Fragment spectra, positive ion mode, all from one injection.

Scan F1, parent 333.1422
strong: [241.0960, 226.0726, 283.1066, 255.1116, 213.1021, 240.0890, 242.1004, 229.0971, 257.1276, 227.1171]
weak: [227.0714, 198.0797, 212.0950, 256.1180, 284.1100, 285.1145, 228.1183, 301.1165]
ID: Ion C17H21N2O5+, likely [M+H]+ of C17H20N2O5; structure open. (p = 0.93). It comes off at 3.7 min.
Fragment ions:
213.1021 C13H13N2O+
226.0726 C13H10N2O2+•
227.0714 C14H11O3+
227.1171 C14H15N2O+
229.0971 C13H13N2O2+
240.0890 C14H12N2O2+•
241.0960 C14H13N2O2+ loss of C3H8O3
255.1116 C15H15N2O2+ loss of C2H6O3
256.1180 C12H18NO5+ loss of C5H3N
257.1276 C15H17N2O2+ loss of C2H4O3
283.1066 C16H15N2O3+ loss of CH6O2

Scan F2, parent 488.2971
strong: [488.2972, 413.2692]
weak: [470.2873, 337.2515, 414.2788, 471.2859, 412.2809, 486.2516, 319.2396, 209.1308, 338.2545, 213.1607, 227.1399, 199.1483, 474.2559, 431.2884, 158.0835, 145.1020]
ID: Composition C26H43NNaO6+; not identified further. Likely class: Steroids and steroid derivatives. (p = 1.00). It comes off at 4.6 min.
Fragment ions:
145.1020 C11H13+
199.1483 C15H19+
227.1399 C14H20NaO+
413.2692 C26H37O4+ loss of H6NNaO2
470.2873 C26H41NNaO5+ loss of H2O
488.2972 precursor

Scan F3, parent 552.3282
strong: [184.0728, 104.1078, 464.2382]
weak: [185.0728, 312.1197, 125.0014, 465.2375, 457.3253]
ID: Ion C26H51NO9P+, likely [M+H]+ of C26H50NO9P; structure open. Likely class: Glycerophospholipids. (p = 0.97). It comes off at 5.0 min.
Fragment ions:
104.1078 C5H14NO+
184.0728 C5H15NO4P+
312.1197 C11H23NO7P+
464.2382 C21H39NO8P+ loss of C5H12O

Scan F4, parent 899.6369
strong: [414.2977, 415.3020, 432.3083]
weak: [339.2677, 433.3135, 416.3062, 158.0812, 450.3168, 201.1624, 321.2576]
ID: Composition C52H87N2O10+; not identified further. Likely class: Steroids and steroid derivatives. (p = 1.00). It comes off at 5.0 min.
Candidates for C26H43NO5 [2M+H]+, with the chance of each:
Glycoursodeoxycholic acid, CC(CCC(=O)NCC(=O)O)C1CCC2C3C(O)CC4CC(O)CCC4(C)C3CCC12C (30%)
glycodeoxycholic acid, CC(CCC(=O)NCC(=O)O)C1CCC2C3CCC4CC(O)CCC4(C)C3CC(O)C12C (6%)
Glycohyodeoxycholic acid, CC(CCC(=O)NCC(=O)O)C1CCC2C3CC(O)C4CC(O)CCC4(C)C3CCC12C (5%)
none of these (59%)
Fragment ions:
339.2677 C24H35O+
414.2977 C26H40NO3+
432.3083 C26H42NO4+

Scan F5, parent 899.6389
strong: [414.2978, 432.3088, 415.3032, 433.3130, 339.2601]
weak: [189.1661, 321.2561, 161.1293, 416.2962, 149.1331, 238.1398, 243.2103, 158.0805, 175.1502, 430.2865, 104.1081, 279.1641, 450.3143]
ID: Composition C52H87N2O10+; not identified further. Likely class: Steroids and steroid derivatives. (p = 1.00). It comes off at 5.1 min.
Fragment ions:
161.1293 C7H17N2O2+
321.2561 C24H33+
414.2978 C26H40NO3+
416.2962 C29H38NO+
432.3088 C26H42NO4+

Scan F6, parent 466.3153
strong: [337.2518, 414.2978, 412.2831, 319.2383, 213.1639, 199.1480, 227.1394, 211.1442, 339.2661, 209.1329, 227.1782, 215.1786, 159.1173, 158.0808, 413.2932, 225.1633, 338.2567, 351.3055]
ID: C26H43NO6, [M+H]+: glycocholic acid or an isomer (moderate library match). CC(CCC(=O)NCC(=O)O)C1CCC2C3C(O)CC4CC(O)CCC4(C)C3CC(O)C12C. (Lipids and lipid-like molecules / Steroids and steroid derivatives). It comes off at 5.1 min.
Fragment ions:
158.0808 C7H12NO3+
159.1173 C12H15+
199.1480 C15H19+
209.1329 C16H17+
213.1639 C16H21+
225.1633 C17H21+
227.1782 C17H23+
337.2518 C24H33O+
412.2831 C26H38NO3+ loss of 3 H2O
413.2932 C26H39NO3+•

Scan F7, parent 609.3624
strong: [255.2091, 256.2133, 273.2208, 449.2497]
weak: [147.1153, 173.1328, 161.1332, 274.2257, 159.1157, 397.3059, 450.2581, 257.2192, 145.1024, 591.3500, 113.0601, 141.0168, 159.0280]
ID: Ion C33H53O10+, likely [M+H]+ of C33H52O10; structure open. Likely class: Steroids and steroid derivatives. (p = 0.99). It comes off at 5.5 min.
Fragment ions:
147.1153 C11H15+
159.1157 C12H15+
161.1332 C12H17+
173.1328 C13H17+
255.2091 C19H27+
273.2208 C19H29O+
449.2497 C25H37O7+

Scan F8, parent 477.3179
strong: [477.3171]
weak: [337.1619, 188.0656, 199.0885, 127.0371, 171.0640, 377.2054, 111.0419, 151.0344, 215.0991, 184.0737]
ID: Ion C26H46NaO6+, likely [M+Na]+ of C26H46O6; structure open. (p = 0.92). It comes off at 6.7 min.
Fragment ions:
111.0419 C4H8NaO2+
127.0371 C4H8NaO3+
171.0640 C8H11O4+
184.0737 C9H12O4+•
337.1619 C16H26NaO6+
477.3171 precursor

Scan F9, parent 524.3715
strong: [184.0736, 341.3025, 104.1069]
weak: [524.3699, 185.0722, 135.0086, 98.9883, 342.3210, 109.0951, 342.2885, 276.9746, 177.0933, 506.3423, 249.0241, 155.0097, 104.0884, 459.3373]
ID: lysophosphatidylcholine; LPC 18:0; C26H54NO7P; [M+H]+. The spectrum gives chain length, not branching or attachment site. It comes off at 7.1 min.
Fragment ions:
104.1069 C5H14NO+
184.0736 C5H15NO4P+
341.3025 C21H41O3+
524.3699 precursor

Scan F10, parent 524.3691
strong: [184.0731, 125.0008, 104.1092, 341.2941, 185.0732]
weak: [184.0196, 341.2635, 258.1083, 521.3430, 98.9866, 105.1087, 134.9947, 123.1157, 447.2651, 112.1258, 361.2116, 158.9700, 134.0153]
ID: Composition C26H55NO7P+; not identified further. Likely class: Glycerophospholipids. (p = 1.00). It comes off at 7.2 min.
Fragment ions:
125.0008 C2H6O4P+
184.0731 C5H15NO4P+

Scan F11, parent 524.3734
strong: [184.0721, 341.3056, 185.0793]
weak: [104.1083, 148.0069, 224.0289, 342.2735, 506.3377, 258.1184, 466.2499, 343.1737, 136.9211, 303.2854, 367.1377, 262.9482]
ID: Composition C26H55NO7P+; not identified further. Likely class: Glycerophospholipids. (p = 1.00). It comes off at 7.2 min.
Fragment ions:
184.0721 C5H15NO4P+
185.0793 C9H13O4+
341.3056 C21H41O3+

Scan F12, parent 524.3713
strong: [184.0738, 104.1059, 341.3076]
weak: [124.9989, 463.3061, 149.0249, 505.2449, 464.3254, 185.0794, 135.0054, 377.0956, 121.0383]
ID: Fragments are those of a lysophosphatidylcholine. Mass fits LPC 18:0, C26H54NO7P, as [M+H]+. Branching and the place of the chain on the backbone are not determined. It comes off at 7.4 min.
Fragment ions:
104.1059 C5H14NO+
124.9989 C2H6O4P+
184.0738 C5H15NO4P+
341.3076 C24H39N+•

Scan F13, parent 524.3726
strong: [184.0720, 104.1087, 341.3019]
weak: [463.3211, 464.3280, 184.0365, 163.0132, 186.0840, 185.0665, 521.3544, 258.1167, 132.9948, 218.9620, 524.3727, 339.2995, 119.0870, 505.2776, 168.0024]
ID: Composition C26H55NO7P+; not identified further. Likely class: Glycerophospholipids. (p = 1.00). It comes off at 7.4 min.
Fragment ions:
184.0365 C4H11NO5P+
184.0720 C5H15NO4P+
341.3019 C21H41O3+
463.3211 C24H48O6P+ loss of C2H7NO
524.3727 precursor

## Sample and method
Source given for the study: animalia
Mass spectrometer: maXis
Preparation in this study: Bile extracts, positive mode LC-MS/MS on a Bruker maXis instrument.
Material: bile
Method: positive mode LC-MS/MS, maXis
Study: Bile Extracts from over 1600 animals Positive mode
Tags: Bile Acids, Animals, Bile Salts
